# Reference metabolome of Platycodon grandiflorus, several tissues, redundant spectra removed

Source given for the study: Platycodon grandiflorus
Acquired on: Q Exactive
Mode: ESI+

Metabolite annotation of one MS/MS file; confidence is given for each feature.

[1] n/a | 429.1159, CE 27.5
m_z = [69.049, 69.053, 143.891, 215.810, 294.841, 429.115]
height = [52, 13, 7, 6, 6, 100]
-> Unknown.

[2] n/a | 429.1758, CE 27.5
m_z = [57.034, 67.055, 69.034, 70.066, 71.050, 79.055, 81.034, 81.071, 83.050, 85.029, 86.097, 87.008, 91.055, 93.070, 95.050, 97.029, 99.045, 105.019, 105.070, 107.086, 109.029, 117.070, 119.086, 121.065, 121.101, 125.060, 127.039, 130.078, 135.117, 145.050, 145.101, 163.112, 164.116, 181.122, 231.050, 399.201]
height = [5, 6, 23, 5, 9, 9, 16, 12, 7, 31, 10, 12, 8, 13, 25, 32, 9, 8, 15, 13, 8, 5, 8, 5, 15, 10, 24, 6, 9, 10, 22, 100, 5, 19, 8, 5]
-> C20H29O10+; most likely C20H28O10 as [M+H]+. No structure assigned. Estimated probability 0.91.
Fragment ions: m/z 231.050 C9H11O7+ loss of C11H18O3; m/z 181.122 C11H17O2+; m/z 163.112 C11H15O+; m/z 145.101 C11H13+; m/z 145.050 C6H9O4+; m/z 135.117 C10H15+; m/z 127.039 C6H7O3+; m/z 125.060 C7H9O2+; m/z 121.101 C9H13+; m/z 121.065 C8H9O+; m/z 119.086 C9H11+; m/z 117.070 C9H9+; m/z 109.029 C6H5O2+; m/z 107.086 C8H11+; m/z 105.070 C8H9+; m/z 105.019 C3H5O4+; m/z 99.045 C5H7O2+; m/z 97.029 C5H5O2+; m/z 95.050 C6H7O+; m/z 93.070 C7H9+; m/z 91.055 C7H7+; m/z 87.008 C3H3O3+; m/z 85.029 C4H5O2+; m/z 83.050 C5H7O+; m/z 81.071 C6H9+; m/z 81.034 C5H5O+; m/z 79.055 C6H7+; m/z 71.050 C4H7O+; m/z 69.034 C4H5O+; m/z 67.055 C5H7+; m/z 57.034 C3H5O+

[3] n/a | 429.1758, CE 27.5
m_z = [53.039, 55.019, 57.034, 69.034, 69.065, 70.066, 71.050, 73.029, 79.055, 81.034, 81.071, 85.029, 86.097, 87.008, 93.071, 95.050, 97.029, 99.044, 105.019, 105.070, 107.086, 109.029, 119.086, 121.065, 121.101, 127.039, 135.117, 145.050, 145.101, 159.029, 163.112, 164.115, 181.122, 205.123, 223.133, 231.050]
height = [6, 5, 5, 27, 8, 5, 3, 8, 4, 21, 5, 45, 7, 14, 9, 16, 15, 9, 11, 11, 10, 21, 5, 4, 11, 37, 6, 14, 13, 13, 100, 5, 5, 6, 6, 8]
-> C20H29O10+; most likely C20H28O10 as [M+H]+. No structure assigned. Estimated probability 0.93.
Fragment ions: m/z 231.050 C9H11O7+ loss of C11H18O3; m/z 223.133 C13H19O3+; m/z 205.123 C13H17O2+; m/z 181.122 C11H17O2+; m/z 163.112 C11H15O+; m/z 159.029 C6H7O5+; m/z 145.101 C11H13+; m/z 145.050 C6H9O4+; m/z 135.117 C10H15+; m/z 127.039 C6H7O3+; m/z 121.101 C9H13+; m/z 121.065 C8H9O+; m/z 119.086 C9H11+; m/z 109.029 C6H5O2+; m/z 107.086 C8H11+; m/z 105.070 C8H9+; m/z 105.019 C3H5O4+; m/z 99.044 C5H7O2+; m/z 97.029 C5H5O2+; m/z 95.050 C6H7O+; m/z 93.071 C7H9+; m/z 87.008 C3H3O3+; m/z 85.029 C4H5O2+; m/z 81.071 C6H9+; m/z 81.034 C5H5O+; m/z 73.029 C3H5O2+; m/z 69.034 C4H5O+; m/z 57.034 C3H5O+; m/z 55.019 C3H3O+; m/z 53.039 C4H5+
